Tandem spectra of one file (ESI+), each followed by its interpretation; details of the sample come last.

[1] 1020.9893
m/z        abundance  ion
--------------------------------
95.0856    11         C7H11+
97.1013    8          C7H13+
109.1012   8          C8H13+
111.1168   5          C8H15+
123.1169   6          C9H15+
663.6279   100        C43H83O4+
719.6896   38         C47H91O4+
Call: [M+NH4]+ of TG 62:0, C65H126O6 (rule-based lipid annotation). Retention 4490 s.

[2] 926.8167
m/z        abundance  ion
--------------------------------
91.0543    24         C7H7+
95.0856    39         C7H11+
109.1012   24         C8H13+
119.0856   28         C9H11+
133.1012   29         C10H13+
203.1791   53         C15H23+
339.2887   37         C21H39O3+
341.3049   36         C21H41O3+
605.5496   100        C39H73O4+
625.5182   28         C41H69O4+
Call: Lipid: TG 56:5 (C59H104O6, [M+NH4]+). Retention 4244 s.

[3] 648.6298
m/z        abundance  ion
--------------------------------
252.2685   29         C17H34N+
264.2683   100        C18H34N+
282.2789   17         C18H36NO+
630.6175   4          C42H80NO2+ loss of H2O
Call: Head-group and chain ions give ceramide: Cer 18:1;O2/24:1, C42H81NO3, [M+H]+. Retention 3822 s.

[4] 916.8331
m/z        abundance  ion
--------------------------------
95.0856    17         C7H11+
97.1012    9          C7H13+
109.1012   12         C8H13+
121.1011   12         C9H13+
135.1167   11         C10H15+
265.2521   18         C18H33O+
589.5182   12         C38H69O4+
603.5341   51         C39H71O4+
617.5497   100        C40H73O4+
631.5655   10         C41H75O4+
Call: triacylglycerol; TG 55:3; C58H106O6; [M+NH4]+. Retention 4265 s.

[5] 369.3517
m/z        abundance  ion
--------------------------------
95.0857    9          C7H11+
109.1013   12         C8H13+
135.1169   18         C10H15+
147.1168   22         C11H15+
149.1324   10         C11H17+
161.1324   21         C12H17+
175.1481   10         C13H19+ loss of C14H26
243.2106   9          C18H27+ loss of C9H18
259.2420   8          C19H31+ loss of C8H14
369.3516   100        C27H45+ precursor
Call: Ion formula C27H45+; adduct and structure open. Confidence 1.00. Retention 4329 s.

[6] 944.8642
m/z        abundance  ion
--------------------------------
95.0857    32         C7H11+
97.1013    22         C7H13+
109.1013   26         C8H13+
121.1012   20         C9H13+
135.1169   21         C10H15+
265.2527   26         C18H33O+
603.5349   29         C39H71O4+
617.5502   55         C40H73O4+
631.5654   44         C41H75O4+
645.5817   100        C42H77O4+
Call: [M+NH4]+ of TG 57:3, C60H110O6 (rule-based lipid annotation). Retention 4308 s.

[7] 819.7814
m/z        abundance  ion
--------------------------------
95.0855    9          C7H11+
97.1013    30         C7H13+
111.1167   22         C8H15+
184.0727   21         C9H12O4+•
187.8857   4
257.2472   100        C16H33O2+
489.3539   5
563.5314   9
Call: Ion C53H103O5+, likely [M+H]+ of C53H102O5; structure open. Confidence 0.92. Retention 4313 s.

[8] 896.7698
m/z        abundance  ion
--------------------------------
95.0857    21         C7H11+
109.1014   15         C8H13+
121.1013   9          C9H13+
123.1169   11         C9H15+
135.1168   8          C10H15+
149.1325   7          C11H17+
184.0732   43
263.2370   19         C18H31O+
337.2737   7          C21H37O3+
599.5031   100        C39H67O4+
Call: Level 3: TG 54:6 | C57H98O6 | [M+NH4]+. Retention 4121 s.

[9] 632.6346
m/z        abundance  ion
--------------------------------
252.2686   12         C17H34N+
264.2685   100        C18H34N+
282.2791   20         C18H36NO+
Call: Cer 18:1;O2/24:0, C42H83NO3, [M+H-H2O]+; ceramide by its class-specific fragments. Retention 3880 s.

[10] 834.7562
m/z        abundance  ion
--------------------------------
95.0858    40         C7H11+
109.1015   27         C8H13+
121.1014   20         C9H13+
184.0732   67
535.4725   100        C34H63O4+
549.4879   67         C35H65O4+
561.4879   34         C36H65O4+
563.5032   60         C36H67O4+
575.5029   30         C37H67O4+
589.5187   46         C38H69O4+
Call: [M+NH4]+ of TG 49:2, C52H96O6 (rule-based lipid annotation). Retention 4168 s.

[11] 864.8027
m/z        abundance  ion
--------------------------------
95.0856    100        C7H11+
97.1013    51         C7H13+
109.1013   75         C8H13+
111.1170   21         C8H15+
121.1012   24         C9H13+
123.1168   37         C9H15+
265.2519   21         C18H33O+
565.5186   56         C36H69O4+
577.5182   48         C37H69O4+
591.5341   51         C38H71O4+
Call: Level 3: TG 51:1 | C54H102O6 | [M+NH4]+. Retention 4257 s.

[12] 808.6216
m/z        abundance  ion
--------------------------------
146.9818   95
164.0085   32
184.0732   100        C5H15NO4P+
350.3778   23         C24H48N+
361.2734   81         C23H37O3+
389.3047   40         C25H41O3+
448.3544   36         C24H51NO4P+
625.5158   36         C34H74O7P+ loss of C13H13N
749.5494   31         C44H78O7P+ loss of C3H9N
765.5688   26         C44H80NO7P+•
Call: Ion formula C47H87NO7P+; adduct and structure open. Confidence 0.92. Retention 3752 s.

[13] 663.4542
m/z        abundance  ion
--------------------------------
439.2031   19         C26H32O4P+
495.2658   100        C30H40O4P+ loss of C12H24
551.3282   45         C34H48O4P+ loss of C8H16
607.3906   7          C38H56O4P+ loss of C4H8
Call: [M+H]+ of Tris(2,4-di-tert-butylphenyl)phosphate (C42H63O4P); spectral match. CC(C)(C)c1ccc(OP(=O)(Oc2ccc(C(C)(C)C)cc2C(C)(C)C)Oc2ccc(C(C)(C)C)cc2C(C)(C)C)c(C(C)(C)C)c1. Retention 3953 s.

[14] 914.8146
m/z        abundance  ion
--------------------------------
95.0857    27         C7H11+
109.1014   23         C8H13+
121.1012   19         C9H13+
135.1169   14         C10H15+
184.0732   100
339.2899   15         C21H39O3+
601.5184   21         C39H69O4+
603.5337   22         C39H71O4+
615.5350   58         C40H71O4+
617.5497   24         C40H73O4+
Call: Lipid: TG 55:4 (C58H104O6, [M+NH4]+). Retention 4238 s.

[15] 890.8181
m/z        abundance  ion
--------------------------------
95.0857    18         C7H11+
97.1014    10         C7H13+
109.1013   12         C8H13+
135.1169   8          C10H15+
265.2525   17         C18H33O+
563.5029   7          C36H67O4+
577.5191   23         C37H69O4+
591.5342   100        C38H71O4+
603.5348   37         C39H71O4+
617.5507   20         C40H73O4+
Call: triacylglycerol; TG 53:2; C56H104O6; [M+NH4]+. Only the total of carbons and double bonds is known. Retention 4258 s.

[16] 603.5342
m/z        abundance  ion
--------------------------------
93.0700    30         C7H9+
95.0857    100        C7H11+
97.1013    46         C7H13+
107.0857   29         C8H11+
109.1013   63         C8H13+
111.1169   18         C8H15+
121.1012   62         C9H13+
123.1169   20         C9H15+
135.1168   55         C10H15+
149.1324   25         C11H17+
Call: Ion formula C39H71O4+; adduct and structure open. Confidence 1.00. Retention 3947 s.

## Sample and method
Sample origin: Homo sapiens
Acquired on: LTQ Orbitrap Velos
Study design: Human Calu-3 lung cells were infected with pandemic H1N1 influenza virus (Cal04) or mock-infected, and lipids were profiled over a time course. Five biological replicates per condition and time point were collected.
Strain: Calu-3
Treatment: mock infection
Method: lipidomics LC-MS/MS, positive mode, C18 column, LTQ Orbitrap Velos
Material: cultured lung cells, lipid extract
Time: 0 h
Extract: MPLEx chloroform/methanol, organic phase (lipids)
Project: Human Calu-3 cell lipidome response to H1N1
